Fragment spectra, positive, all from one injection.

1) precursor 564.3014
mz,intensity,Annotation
50.9866,48,
56.0392,36,
59.0500,43,C3H7O+
69.0342,129,C4H5O+
81.0705,119,C6H9+
85.0289,166,C4H5O2+
87.0444,296,C4H7O2+
95.8637,57,
97.0286,354,C5H5O2+
115.0391,949,C5H7O3+
133.0494,999,C5H9O4+
145.0493,77,C6H9O4+
159.1176,53,C12H15+
161.1326,227,C12H17+
189.1632,718,C14H21+
217.1580,181,C15H21O+
235.1682,374,
313.1795,82,
331.1931,72,
349.1983,109,
Identity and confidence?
Likely formula C26H42O12 ([M+NH4]+, ion C26H46NO12+). Confidence 0.98. Retention time: 338 s.

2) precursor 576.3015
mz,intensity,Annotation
69.0342,20,
85.0288,500,C4H5O2+
91.0394,52,C3H7O3+
97.0286,127,C5H5O2+
109.0288,25,
127.0390,243,C6H7O3+
144.0656,23,
145.0493,593,C6H9O4+
163.0598,166,C6H11O5+
217.1582,107,C15H21O+
235.1688,999,C15H23O2+
325.1117,27,
337.3895,21,
379.2124,27,
What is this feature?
Likely formula C27H42O12 ([M+NH4]+, ion C27H46NO12+). Confidence 1.00. Retention time: 357 s.

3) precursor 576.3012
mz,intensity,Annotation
69.0342,25,
85.0288,543,C4H5O2+
91.0399,29,
97.0287,125,C5H5O2+
99.0446,31,
127.0390,223,C6H7O3+
144.0652,26,
145.0493,620,C6H9O4+
163.0596,169,C6H11O5+
217.1581,109,C15H21O+
235.1687,999,C15H23O2+
289.0929,28,
325.1093,23,
379.2081,29,
526.0941,22,
What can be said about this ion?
Likely formula C27H42O12 ([M+NH4]+, ion C27H46NO12+). Likely class: Prenol lipids. Confidence 0.99. Retention time: 358 s.

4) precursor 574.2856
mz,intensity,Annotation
85.0289,561,C4H5O2+
91.0391,43,C3H7O3+
95.0859,58,C7H11+
97.0288,163,C5H5O2+
109.0285,50,C6H5O2+
121.0643,29,
127.0390,332,C6H7O3+
132.8805,32,
145.0494,779,C6H9O4+
163.0598,182,C6H11O5+
166.9384,30,
187.1476,230,C14H19+
205.1582,90,C14H21O+
215.1426,379,C15H19O+
233.1531,999,C15H21O2+
235.1691,72,C15H23O2+
303.2899,33,
325.1131,42,C12H21O10+
337.3728,127,
377.1954,53,C21H29O6+ (C6H15NO6 lost)
382.2226,31,
427.8876,32,
Identity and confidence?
Likely formula C27H40O12 ([M+NH4]+, ion C27H44NO12+). Confidence 0.98. Retention time: 345 s.

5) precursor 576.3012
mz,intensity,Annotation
69.0343,22,
85.0288,532,C4H5O2+
91.0395,29,
97.0287,131,C5H5O2+
99.0444,27,
109.0285,26,
127.0390,244,C6H7O3+
145.0493,626,C6H9O4+
163.0596,158,C6H11O5+
217.1584,143,C15H21O+
235.1689,999,C15H23O2+
337.4133,68,
379.2111,31,
427.8888,22,
Annotation?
Likely formula C27H42O12 ([M+NH4]+, ion C27H46NO12+). Confidence 1.00. Retention time: 356 s.

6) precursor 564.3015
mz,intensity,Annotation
51.0086,28,
69.0342,119,C4H5O+
81.0705,88,C6H9+
85.0290,69,C4H5O2+
87.0446,209,C4H7O2+
95.0859,76,C7H11+
96.8880,36,
97.0287,231,C5H5O2+
115.0392,491,C5H7O3+
127.0400,50,C6H7O3+
133.0494,593,C5H9O4+
145.0486,68,
150.0759,42,C5H12NO4+
161.1314,78,
177.2261,40,
189.1628,231,
217.1582,371,C15H21O+
219.9938,37,
235.1687,999,C15H23O2+
253.1797,159,C15H25O3+
429.9195,44,
555.7522,40,
Best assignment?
Likely formula C26H42O12 ([M+NH4]+, ion C26H46NO12+). Confidence 0.98. Retention time: 352 s.

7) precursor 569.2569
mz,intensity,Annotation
275.1622,108,C15H24NaO3+
317.0836,825,C11H18NaO9+
337.3452,53,
337.3811,94,
377.1080,30,
454.0727,38,
569.2559,999,C26H42NaO12+ (precursor)
Which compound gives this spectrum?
The ion is C26H42NaO12+. Confidence 0.97. Retention time: 337 s.

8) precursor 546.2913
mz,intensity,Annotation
68.9874,30,
97.0287,48,C5H5O2+
115.0393,62,C5H7O3+
133.0495,82,C5H9O4+
133.0592,31,
157.1012,196,C12H13+
175.1122,62,C12H15O+
189.1637,38,
199.1478,238,C15H19+
217.1584,845,C15H21O+
235.1689,999,C15H23O2+
235.1926,56,
348.2933,35,
373.1226,35,
Best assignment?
Likely formula C26H40O11 ([M+NH4]+, ion C26H44NO11+). Confidence 0.97. Retention time: 345 s.

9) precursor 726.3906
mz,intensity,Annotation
85.0288,344,C4H5O2+
90.9740,23,
95.0860,86,C7H11+
97.0289,74,C5H5O2+
99.0044,23,
107.0860,25,
109.1012,81,C8H13+
120.1015,24,
121.1013,33,
127.0389,152,C6H7O3+
135.1163,40,
145.0494,552,C6H9O4+
149.1327,117,C11H17+
163.0597,284,C6H11O5+
163.1475,26,
184.0734,32,
205.1947,999,C15H25+
210.0152,22,
325.1115,139,C12H21O10+
388.7197,25,
424.8218,28,
481.4985,28,
Which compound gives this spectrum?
Likely formula C33H56O16 ([M+NH4]+, ion C33H60NO16+). Confidence 0.97. Retention time: 341 s.

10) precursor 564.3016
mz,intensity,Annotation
69.0340,83,C4H5O+
73.0388,46,
81.0703,68,C6H9+
85.0287,74,C4H5O2+
87.0446,140,C4H7O2+
95.0859,68,C7H11+
97.0286,175,C5H5O2+
107.9293,45,
115.0392,482,C5H7O3+
133.0494,518,C5H9O4+
161.1318,103,C12H17+
189.1631,184,C14H21+
217.1582,271,C15H21O+
235.1461,90,
235.1688,999,C15H23O2+
235.1926,52,
253.1797,140,C15H25O3+
264.2140,40,
277.0919,43,C11H17O8+
337.3938,72,
368.2446,41,C20H34NO5+ (C6H12O7 lost)
558.4240,40,
Which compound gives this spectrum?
Likely formula C26H42O12 ([M+NH4]+, ion C26H46NO12+). Confidence 0.96. Retention time: 353 s.

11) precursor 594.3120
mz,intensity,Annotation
85.0288,548,C4H5O2+
95.0859,64,C7H11+
97.0286,172,C5H5O2+
121.1018,67,C9H13+
127.0391,244,C6H7O3+
128.9938,60,
133.1010,62,C10H13+
135.1170,103,C10H15+
145.0494,500,C6H9O4+
161.0961,232,C11H13O+
163.0599,80,C6H11O5+
167.1066,326,C10H15O2+
175.1481,170,C13H19+
179.1066,332,C11H15O2+
189.1640,182,C14H21+
217.1585,447,C15H21O+
235.1689,999,C15H23O2+
253.1790,373,C15H25O3+
309.2263,59,C15H33O6+
337.3452,92,C23H45O+
337.3806,140,
342.1404,62,C12H24NO10+
What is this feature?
Likely formula C27H44O13 ([M+NH4]+, ion C27H48NO13+). Confidence 0.95. Retention time: 342 s.

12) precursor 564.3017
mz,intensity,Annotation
67.0606,54,
69.0341,172,C4H5O+
70.1031,59,
81.0703,181,C6H9+
85.0289,135,C4H5O2+
86.8908,55,
87.0446,345,C4H7O2+
95.0860,94,C7H11+
97.0287,373,C5H5O2+
115.0391,979,C5H7O3+
121.1014,75,C9H13+
122.9681,61,
133.0495,999,C5H9O4+
161.1323,272,C12H17+
173.1331,72,C13H17+
189.1636,865,C14H21+
215.1063,71,C14H15O2+
217.1579,219,C15H21O+
235.1692,511,C15H23O2+
313.1786,102,
349.1996,162,
452.7221,75,
Best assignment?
Likely formula C26H42O12 ([M+NH4]+, ion C26H46NO12+). Confidence 0.98. Retention time: 337 s.

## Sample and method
Species: Medinilla magnifica
Instrument: Orbitrap Fusion
Material: stem
Setting: botanical garden, adult live plants
Project: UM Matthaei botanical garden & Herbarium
Keywords: Plant peptides
